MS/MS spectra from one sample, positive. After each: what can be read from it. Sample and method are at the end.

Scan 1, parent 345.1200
peak_mz=70.0268, ab=21 | peak_mz=70.0657, ab=59, ion=C4H8N+ | peak_mz=103.0390, ab=29 | peak_mz=116.0711, ab=52, ion=C5H10NO2+ | peak_mz=171.0924, ab=86, ion=C11H11N2+ |
peak_mz=177.0553, ab=33 | peak_mz=214.0985, ab=122, ion=C12H12N3O+ | peak_mz=216.0770, ab=129, ion=C11H10N3O2+ | peak_mz=236.2860, ab=24 | peak_mz=242.0932, ab=29 |
peak_mz=243.0883, ab=81, ion=C12H11N4O2+ | peak_mz=244.1087, ab=50, ion=C13H14N3O2+ | peak_mz=260.1040, ab=97, ion=C13H14N3O3+ | peak_mz=285.0985, ab=463, ion=C14H13N4O3+ | peak_mz=288.0980, ab=257, ion=C14H14N3O4+ |
peak_mz=313.0933, ab=999, ion=C15H13N4O4+ | peak_mz=323.1996, ab=23 | peak_mz=345.1199, ab=451, ion=C16H17N4O5+ (precursor)
Identity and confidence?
Ion C16H17N4O5+, likely [M+H]+ of C16H16N4O5; structure open. (p = 0.96). It comes off at 314 s.

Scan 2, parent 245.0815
peak_mz=107.0493, ab=142, ion=C7H7O+ | peak_mz=121.0285, ab=999, ion=C7H5O2+ | peak_mz=123.0441, ab=707, ion=C7H7O2+ | peak_mz=151.0391, ab=28 | peak_mz=227.0710, ab=23 |
peak_mz=245.0813, ab=210, ion=C14H13O4+ (precursor)
What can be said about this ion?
Ion formula C14H13O4+; adduct and structure open. (p = 1.00). It comes off at 401 s.

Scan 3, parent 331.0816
peak_mz=93.0341, ab=56, ion=C6H5O+ | peak_mz=107.0493, ab=137, ion=C7H7O+ | peak_mz=109.0286, ab=54, ion=C6H5O2+ | peak_mz=111.0441, ab=309, ion=C6H7O2+ | peak_mz=121.0283, ab=63, ion=C7H5O2+ |
peak_mz=121.0649, ab=178, ion=C8H9O+ | peak_mz=133.0286, ab=145, ion=C8H5O2+ | peak_mz=135.0441, ab=407, ion=C8H7O2+ | peak_mz=137.0597, ab=200, ion=C8H9O2+ | peak_mz=139.0390, ab=381, ion=C7H7O3+ |
peak_mz=149.0234, ab=85, ion=C8H5O3+ | peak_mz=149.0599, ab=519, ion=C9H9O2+ | peak_mz=150.0676, ab=999, ion=C9H10O2+• | peak_mz=153.0187, ab=44, ion=C7H5O4+ | peak_mz=163.0390, ab=441, ion=C9H7O3+ |
peak_mz=164.0462, ab=107, ion=C9H8O3+• | peak_mz=176.0472, ab=91 | peak_mz=177.0545, ab=170, ion=C10H9O3+ | peak_mz=191.0349, ab=94, ion=C10H7O4+ | peak_mz=194.0568, ab=54 |
peak_mz=225.0550, ab=53, ion=C14H9O3+ | peak_mz=253.0495, ab=55, ion=C15H9O4+ | peak_mz=285.0771, ab=103 | peak_mz=287.0914, ab=315, ion=C16H15O5+ | peak_mz=290.0754, ab=135 |
peak_mz=295.0629, ab=64 | peak_mz=313.0702, ab=420, ion=C17H13O6+ | peak_mz=331.0810, ab=62, ion=C17H15O7+ (precursor)
What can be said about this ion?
Ion formula C17H15O7+; adduct and structure open. (p = 1.00). It comes off at 419 s.

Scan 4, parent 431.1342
peak_mz=67.0955, ab=30 | peak_mz=95.0494, ab=41, ion=C6H7O+ | peak_mz=131.0499, ab=41, ion=C9H7O+ | peak_mz=137.0594, ab=93, ion=C8H9O2+ | peak_mz=139.0392, ab=158, ion=C7H7O3+ |
peak_mz=151.0385, ab=42, ion=C8H7O3+ | peak_mz=167.0344, ab=122, ion=C8H7O4+ | peak_mz=177.0543, ab=50, ion=C10H9O3+ | peak_mz=189.0522, ab=46 | peak_mz=193.0495, ab=55, ion=C10H9O4+ |
peak_mz=201.0549, ab=114, ion=C12H9O3+ | peak_mz=215.0706, ab=88, ion=C13H11O3+ | peak_mz=219.0655, ab=59, ion=C12H11O4+ | peak_mz=229.0505, ab=91, ion=C13H9O4+ | peak_mz=229.0863, ab=143, ion=C14H13O3+ |
peak_mz=231.0657, ab=188, ion=C13H11O4+ | peak_mz=233.0815, ab=329, ion=C13H13O4+ | peak_mz=243.0648, ab=55, ion=C14H11O4+ | peak_mz=249.0759, ab=732, ion=C13H13O5+ | peak_mz=261.0760, ab=999, ion=C14H13O5+ |
peak_mz=279.0862, ab=318, ion=C14H15O6+ | peak_mz=297.1093, ab=41 | peak_mz=367.1172, ab=114, ion=C21H19O6+ | peak_mz=402.2811, ab=38
Annotation?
Ion C22H23O9+, likely [M+H]+ of C22H22O9; structure open. (p = 0.71). It comes off at 320 s.

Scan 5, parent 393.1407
peak_mz=199.0859, ab=28 | peak_mz=202.0976, ab=94, ion=C11H12N3O+ | peak_mz=230.0930, ab=95, ion=C12H12N3O2+ | peak_mz=233.0927, ab=61, ion=C12H13N2O3+ | peak_mz=245.0685, ab=29 |
peak_mz=245.0923, ab=106, ion=C13H13N2O3+ | peak_mz=255.0762, ab=69, ion=C14H11N2O3+ | peak_mz=258.0751, ab=94 | peak_mz=259.0829, ab=62, ion=C12H11N4O3+ | peak_mz=260.0908, ab=298, ion=C12H12N4O3+• |
peak_mz=272.1017, ab=20 | peak_mz=273.0986, ab=999, ion=C13H13N4O3+ | peak_mz=290.1136, ab=23 | peak_mz=298.0829, ab=69, ion=C15H12N3O4+ | peak_mz=316.0936, ab=44, ion=C15H14N3O5+ |
peak_mz=333.1088, ab=53, ion=C16H17N2O6+ | peak_mz=376.1138, ab=128, ion=C17H18N3O7+ | peak_mz=378.1168, ab=104, ion=C16H18N4O7+• | peak_mz=393.1408, ab=760, ion=C17H21N4O7+ (precursor)
Annotation?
Ion C17H21N4O7+, likely [M+H]+ of C17H20N4O7; structure open. (p = 0.98). It comes off at 319 s.
Candidates for C17H20N4O7 [M+H]+, with the chance of each: Cc1cc2nc3c(=O)[nH]c(=O)nc-3n(CC(O)C(O)C(O)CO)c2cc1CO, p=18% | COc1cc2c(cc1C)nc1c(=O)[nH]c(=O)nc-1n2CC(O)C(O)C(O)CO, p=14% | Cc1cc2n(CC(O)C(O)C(O)CO)c3[nH]c(=O)[nH]c(=O)c3nc-2c(=O)c1C, p=8% | Cc1cc2c(cc1C)N(CC(O)C(O)C(O)CO)C1=NC(=O)[NH+]([O-])C(=O)C1=N2, p=5% | something else, p=55%

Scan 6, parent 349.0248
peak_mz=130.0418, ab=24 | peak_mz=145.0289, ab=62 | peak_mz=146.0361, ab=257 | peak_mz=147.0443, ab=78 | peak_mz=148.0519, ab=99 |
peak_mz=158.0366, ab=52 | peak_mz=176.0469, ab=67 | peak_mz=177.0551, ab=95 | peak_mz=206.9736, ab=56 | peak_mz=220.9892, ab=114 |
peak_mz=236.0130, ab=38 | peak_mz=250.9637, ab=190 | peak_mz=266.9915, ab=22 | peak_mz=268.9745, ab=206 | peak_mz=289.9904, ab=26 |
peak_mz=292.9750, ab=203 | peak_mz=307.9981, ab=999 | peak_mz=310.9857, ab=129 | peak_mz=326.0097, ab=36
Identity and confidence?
Unassigned. It comes off at 308 s.

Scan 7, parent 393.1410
peak_mz=51.9416, ab=34 | peak_mz=53.0629, ab=35 | peak_mz=57.0343, ab=48, ion=C3H5O+ | peak_mz=69.0343, ab=66, ion=C4H5O+ | peak_mz=70.0657, ab=54, ion=C4H8N+ |
peak_mz=73.0291, ab=120, ion=C3H5O2+ | peak_mz=85.0290, ab=93, ion=C4H5O2+ | peak_mz=97.0288, ab=221, ion=C5H5O2+ | peak_mz=115.0396, ab=103, ion=C5H7O3+ | peak_mz=134.0564, ab=39 |
peak_mz=216.0778, ab=58, ion=C11H10N3O2+ | peak_mz=243.0882, ab=964, ion=C12H11N4O2+ | peak_mz=285.0986, ab=90, ion=C14H13N4O3+ | peak_mz=339.1122, ab=66 | peak_mz=357.1205, ab=200, ion=C17H17N4O5+ |
peak_mz=375.1300, ab=999, ion=C17H19N4O6+
Identity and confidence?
Ion C17H21N4O7+, likely [M+H]+ of C17H20N4O7; structure open. (p = 0.98). It comes off at 267 s.
Candidates for C17H20N4O7 [M+H]+, with the chance of each: Cc1cc2nc3c(=O)[nH]c(=O)nc-3n(CC(O)C(O)C(O)C(O)O)c2cc1C, p=17% | Cc1cc2nc3c(=O)[nH]c(=O)nc-3n(C(O)C(O)C(O)C(O)CO)c2cc1C (in silico), p=5% | something else, p=78%

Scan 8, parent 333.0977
peak_mz=107.0492, ab=424, ion=C7H7O+ | peak_mz=153.0183, ab=190, ion=C7H5O4+ | peak_mz=177.0186, ab=75, ion=C9H5O4+ | peak_mz=195.0289, ab=722, ion=C9H7O5+ | peak_mz=207.0287, ab=97, ion=C10H7O5+ |
peak_mz=283.0609, ab=72, ion=C16H11O5+ | peak_mz=301.0710, ab=999, ion=C16H13O6+
Identity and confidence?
Ion C17H17O7+, likely [M+H]+ of C17H16O7; structure open. (p = 0.93). It comes off at 610 s.

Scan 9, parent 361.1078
peak_mz=107.0492, ab=156, ion=C7H7O+ | peak_mz=241.0497, ab=999, ion=C14H9O4+ | peak_mz=255.0651, ab=153, ion=C15H11O4+ | peak_mz=361.1072, ab=545, ion=C22H17O5+ (precursor)
Annotation?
Level 4: C22H17O5+. It comes off at 603 s.

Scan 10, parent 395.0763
peak_mz=119.0494, ab=48, ion=C8H7O+ | peak_mz=123.0441, ab=791, ion=C7H7O2+ | peak_mz=147.0442, ab=187, ion=C9H7O2+ | peak_mz=165.0549, ab=50, ion=C9H9O3+ | peak_mz=215.0336, ab=51, ion=C12H7O4+ |
peak_mz=217.0499, ab=28 | peak_mz=231.0286, ab=83, ion=C12H7O5+ | peak_mz=243.0291, ab=999, ion=C13H7O5+ | peak_mz=244.0374, ab=30 | peak_mz=245.0445, ab=507, ion=C13H9O5+ |
peak_mz=255.0283, ab=115 | peak_mz=257.0457, ab=38 | peak_mz=273.0403, ab=173, ion=C14H9O6+ | peak_mz=395.0766, ab=99, ion=C21H15O8+ (precursor)
Which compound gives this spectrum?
Ion formula C21H15O8+; adduct and structure open. (p = 0.98). It comes off at 375 s.

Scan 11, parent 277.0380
peak_mz=123.0441, ab=455, ion=C7H7O2+ | peak_mz=135.0442, ab=69, ion=C8H7O2+ | peak_mz=151.0389, ab=125, ion=C8H7O3+ | peak_mz=152.0469, ab=860, ion=C8H8O3+• | peak_mz=231.0324, ab=999, ion=C9H11O5S+
What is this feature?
Ion C10H13O7S+; neutral C10H12O7S, RDBE 5; structure open. It comes off at 342 s.

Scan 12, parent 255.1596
peak_mz=57.0704, ab=71, ion=C4H9+ | peak_mz=95.0860, ab=29 | peak_mz=109.1013, ab=161, ion=C8H13+ | peak_mz=111.0807, ab=25 | peak_mz=125.0963, ab=53, ion=C8H13O+ |
peak_mz=135.0803, ab=44, ion=C9H11O+ | peak_mz=137.0963, ab=47, ion=C9H13O+ | peak_mz=139.0755, ab=133, ion=C8H11O2+ | peak_mz=149.1328, ab=107, ion=C11H17+ | peak_mz=151.1484, ab=98, ion=C11H19+ |
peak_mz=153.0915, ab=24 | peak_mz=167.1428, ab=64, ion=C11H19O+ | peak_mz=175.1485, ab=27 | peak_mz=191.1431, ab=33 | peak_mz=193.1588, ab=31 |
peak_mz=195.1382, ab=999, ion=C12H19O2+ | peak_mz=199.0951, ab=22 | peak_mz=255.1590, ab=130, ion=C14H23O4+ (precursor)
Which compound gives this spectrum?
Ion C14H23O4+, likely [M+H]+ of C14H22O4; structure open. (p = 0.91). It comes off at 527 s.

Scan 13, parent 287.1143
peak_mz=107.0491, ab=53, ion=C7H7O+ | peak_mz=157.0760, ab=126, ion=C10H9N2+ | peak_mz=175.0868, ab=999, ion=C10H11N2O+ | peak_mz=186.1026, ab=178, ion=C11H12N3+ | peak_mz=202.0977, ab=34 |
peak_mz=230.0927, ab=799, ion=C12H12N3O2+ | peak_mz=243.0876, ab=36 | peak_mz=255.0879, ab=134, ion=C13H11N4O2+ | peak_mz=257.1040, ab=71, ion=C13H13N4O2+ | peak_mz=273.0984, ab=252, ion=C13H13N4O3+ |
peak_mz=287.1136, ab=41, ion=C14H15N4O3+ (precursor)
Annotation?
Ion C14H15N4O3+, likely [M+H]+ of C14H14N4O3; structure open. Class: Pteridines and derivatives. (p = 0.96). It comes off at 344 s.
Candidates for C14H14N4O3 [M+H]+, with the chance of each: 10-(methoxymethyl)-7,8-dimethylbenzo[g]pteridine-2,4-dione, COCn1c2nc(=O)[nH]c(=O)c-2nc2cc(C)c(C)cc21, p=32% | 10-(2-hydroxyethyl)-7,8-dimethylbenzo[g]pteridine-2,4-dione, Cc1cc2nc3c(=O)[nH]c(=O)nc-3n(CCO)c2cc1C, p=8% | COCn1c(=O)nc(O)c2nc3cc(C)c(C)cc3nc21 (in silico), p=4% | Cc1cc2c(cc1C)[n+]([O-])c1c(=O)n(C)c(=O)nc-1n2C, p=3% | something else, p=53%

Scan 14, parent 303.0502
peak_mz=68.9977, ab=53, ion=C3HO2+ | peak_mz=74.0967, ab=120 | peak_mz=81.8963, ab=37 | peak_mz=84.9479, ab=31 | peak_mz=121.0283, ab=96, ion=C7H5O2+ |
peak_mz=127.0391, ab=199 | peak_mz=149.0235, ab=143, ion=C8H5O3+ | peak_mz=153.0183, ab=555, ion=C7H5O4+ | peak_mz=163.0387, ab=54, ion=C9H7O3+ | peak_mz=171.0287, ab=79, ion=C7H7O5+ |
peak_mz=177.0184, ab=887, ion=C9H5O4+ | peak_mz=189.0549, ab=44, ion=C11H9O3+ | peak_mz=191.0335, ab=106, ion=C10H7O4+ | peak_mz=193.0486, ab=43 | peak_mz=201.0554, ab=47, ion=C12H9O3+ |
peak_mz=205.0503, ab=162, ion=C11H9O4+ | peak_mz=215.0339, ab=127, ion=C12H7O4+ | peak_mz=217.0490, ab=74, ion=C12H9O4+ | peak_mz=219.0288, ab=256, ion=C11H7O5+ | peak_mz=229.0497, ab=158, ion=C13H9O4+ |
peak_mz=233.0445, ab=64, ion=C12H9O5+ | peak_mz=247.0611, ab=45, ion=C13H11O5+ | peak_mz=257.0452, ab=307, ion=C14H9O5+ | peak_mz=259.0604, ab=131, ion=C14H11O5+ | peak_mz=261.0392, ab=88, ion=C13H9O6+ |
peak_mz=275.0551, ab=412, ion=C14H11O6+ | peak_mz=285.0398, ab=400, ion=C15H9O6+ | peak_mz=303.0500, ab=999, ion=C15H11O7+ (precursor)
Which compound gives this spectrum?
Ion formula C15H11O7+; adduct and structure open. (p = 1.00). It comes off at 434 s.

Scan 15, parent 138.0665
peak_mz=52.8944, ab=11 | peak_mz=55.9349, ab=24 | peak_mz=56.0500, ab=46, ion=C3H6N+ | peak_mz=69.0451, ab=161, ion=C3H5N2+ | peak_mz=74.9561, ab=11 |
peak_mz=83.0606, ab=145, ion=C4H7N2+ | peak_mz=102.8895, ab=15 | peak_mz=109.0397, ab=57, ion=C5H5N2O+ | peak_mz=110.0714, ab=381, ion=C5H8N3+ | peak_mz=111.0556, ab=35, ion=C5H7N2O+ |
peak_mz=123.0429, ab=26 | peak_mz=125.9657, ab=14 | peak_mz=128.9509, ab=40 | peak_mz=138.0663, ab=999, ion=C6H8N3O+ (precursor)
Annotation?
Ion formula C6H8N3O+; adduct and structure open. (p = 1.00). It comes off at 207 s.

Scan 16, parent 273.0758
peak_mz=137.0233, ab=32 | peak_mz=199.0754, ab=753, ion=C13H11O2+ | peak_mz=227.0704, ab=999, ion=C14H11O3+ | peak_mz=255.0652, ab=294, ion=C15H11O4+
What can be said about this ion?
Ion C15H13O5+, likely [M+H]+ of C15H12O5; structure open. (p = 1.00). It comes off at 323 s.
Candidates for C15H12O5 [M+H]+, with the chance of each: Garbanzol, O=C1c2ccc(O)cc2OC(c2ccc(O)cc2)C1O, p=48% | 2,7,4'-trihydroxyisoflavanone, O=C1c2ccc(O)cc2OC(O)C1c1ccc(O)cc1, p=4% | something else, p=48%

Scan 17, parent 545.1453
peak_mz=79.8900, ab=20 | peak_mz=123.0444, ab=170, ion=C7H7O2+ | peak_mz=137.0236, ab=33 | peak_mz=139.0390, ab=999, ion=C7H7O3+ | peak_mz=147.0441, ab=30 |
peak_mz=165.0547, ab=44, ion=C9H9O3+ | peak_mz=199.0755, ab=442, ion=C13H11O2+ | peak_mz=227.0706, ab=935, ion=C14H11O3+ | peak_mz=255.0652, ab=866, ion=C15H11O4+ | peak_mz=283.0620, ab=22 |
peak_mz=291.0867, ab=72, ion=C15H15O6+ | peak_mz=309.0781, ab=26 | peak_mz=391.4662, ab=22 | peak_mz=393.0970, ab=223, ion=C22H17O7+
What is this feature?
Ion formula C30H25O10+; adduct and structure open. (p = 0.97). It comes off at 360 s.

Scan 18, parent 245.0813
peak_mz=123.0440, ab=32 | peak_mz=128.0622, ab=20 | peak_mz=129.0697, ab=45, ion=C10H9+ | peak_mz=139.0539, ab=34 | peak_mz=157.0649, ab=525, ion=C11H9O+ |
peak_mz=167.0491, ab=42 | peak_mz=185.0598, ab=999, ion=C12H9O2+ | peak_mz=187.0758, ab=31, ion=C12H11O2+ | peak_mz=202.0624, ab=63 | peak_mz=213.0548, ab=46 |
peak_mz=215.0710, ab=37, ion=C13H11O3+ | peak_mz=217.0864, ab=171, ion=C13H13O3+ | peak_mz=227.0699, ab=28, ion=C14H11O3+ | peak_mz=245.0809, ab=542, ion=C14H13O4+ (precursor)
What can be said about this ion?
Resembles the [M+H]+ spectrum of Nornotatic acid (Cc1cc(O)c(C)c2c1C(=O)Oc1cc(O)c(C(=O)O)c(C)c1O2, m/z 331.0812); the precursor differs by -C3H2O3. Likely C14H12O4, observed as [M+H]+. The scaffold is a hypothesis. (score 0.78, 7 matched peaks). It comes off at 427 s.

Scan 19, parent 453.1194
peak_mz=107.0492, ab=999, ion=C7H7O+ | peak_mz=181.0491, ab=22 | peak_mz=193.0495, ab=23 | peak_mz=261.0764, ab=32 | peak_mz=287.0553, ab=32 |
peak_mz=301.0707, ab=111, ion=C16H13O6+ | peak_mz=303.0866, ab=155, ion=C16H15O6+ | peak_mz=329.0656, ab=150, ion=C17H13O7+ | peak_mz=409.1281, ab=76, ion=C23H21O7+ | peak_mz=435.1061, ab=23
What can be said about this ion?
Ion formula C24H21O9+; adduct and structure open. (p = 0.97). It comes off at 519 s.

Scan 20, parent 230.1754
peak_mz=67.0546, ab=23 | peak_mz=69.0703, ab=50, ion=C5H9+ | peak_mz=81.0699, ab=46, ion=C6H9+ | peak_mz=83.0857, ab=74, ion=C6H11+ | peak_mz=93.0700, ab=47, ion=C7H9+ |
peak_mz=95.0860, ab=21 | peak_mz=97.0649, ab=29 | peak_mz=107.0857, ab=32 | peak_mz=121.1014, ab=21 | peak_mz=149.1328, ab=185, ion=C11H17+ |
peak_mz=159.1171, ab=25 | peak_mz=166.1593, ab=218, ion=C11H20N+ | peak_mz=167.1432, ab=65, ion=C11H19O+ | peak_mz=184.1702, ab=62, ion=C11H22NO+ | peak_mz=194.1538, ab=126, ion=C12H20NO+ |
peak_mz=212.1647, ab=999, ion=C12H22NO2+ | peak_mz=213.1488, ab=24
Annotation?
Ion C12H24NO3+, likely [M+H]+ of C12H23NO3; structure open. Class: Fatty Acyls. (p = 0.98). It comes off at 436 s.
Candidates for C12H23NO3 [M+H]+, with the chance of each: 12-amino-12-oxododecanoic acid, NC(=O)CCCCCCCCCCC(=O)O (in silico), p=21% | something else, p=79%

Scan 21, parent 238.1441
peak_mz=72.0448, ab=124, ion=C3H6NO+ | peak_mz=83.0132, ab=21 | peak_mz=105.0701, ab=21 | peak_mz=109.1013, ab=74, ion=C8H13+ | peak_mz=111.9845, ab=66 |
peak_mz=121.1014, ab=76, ion=C9H13+ | peak_mz=132.9584, ab=66 | peak_mz=137.0963, ab=45, ion=C9H13O+ | peak_mz=147.0807, ab=54, ion=C10H11O+ | peak_mz=150.9695, ab=28 |
peak_mz=155.9744, ab=400 | peak_mz=165.0913, ab=64, ion=C10H13O2+ | peak_mz=173.9852, ab=122 | peak_mz=191.9727, ab=20 | peak_mz=193.0862, ab=999, ion=C11H13O3+ |
peak_mz=238.1441, ab=638, ion=C13H20NO3+ (precursor)
Which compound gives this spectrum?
Ion C13H20NO3+, likely [M+H]+ of C13H19NO3; structure open. (p = 0.92). It comes off at 478 s.
Candidates for C13H19NO3 [M+H]+, with the chance of each: CC1=C(C(=O)N(C)C)C2(CCCCC2)OC1=O, p=19% | something else, p=81%

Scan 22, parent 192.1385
peak_mz=100.0757, ab=49, ion=C5H10NO+ | peak_mz=110.0088, ab=44 | peak_mz=119.0493, ab=999, ion=C8H7O+ | peak_mz=128.0193, ab=162 | peak_mz=192.1384, ab=910, ion=C12H18NO+ (precursor)
Which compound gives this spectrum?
Ion formula C12H18NO+; adduct and structure open. (p = 1.00). It comes off at 486 s.

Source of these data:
Instrument: Q Exactive
Preparation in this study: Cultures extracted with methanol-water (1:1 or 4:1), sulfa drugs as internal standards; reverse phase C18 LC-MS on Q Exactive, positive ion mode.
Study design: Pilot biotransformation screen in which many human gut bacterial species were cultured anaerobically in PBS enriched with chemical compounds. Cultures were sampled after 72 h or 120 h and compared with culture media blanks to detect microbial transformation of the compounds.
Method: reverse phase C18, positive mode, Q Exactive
Setting: anaerobic
Time: 120 h
Medium: PBS 1x enriched with chemical compounds
Extract: methanol-water 1:1
Run type: medium control
Dataset: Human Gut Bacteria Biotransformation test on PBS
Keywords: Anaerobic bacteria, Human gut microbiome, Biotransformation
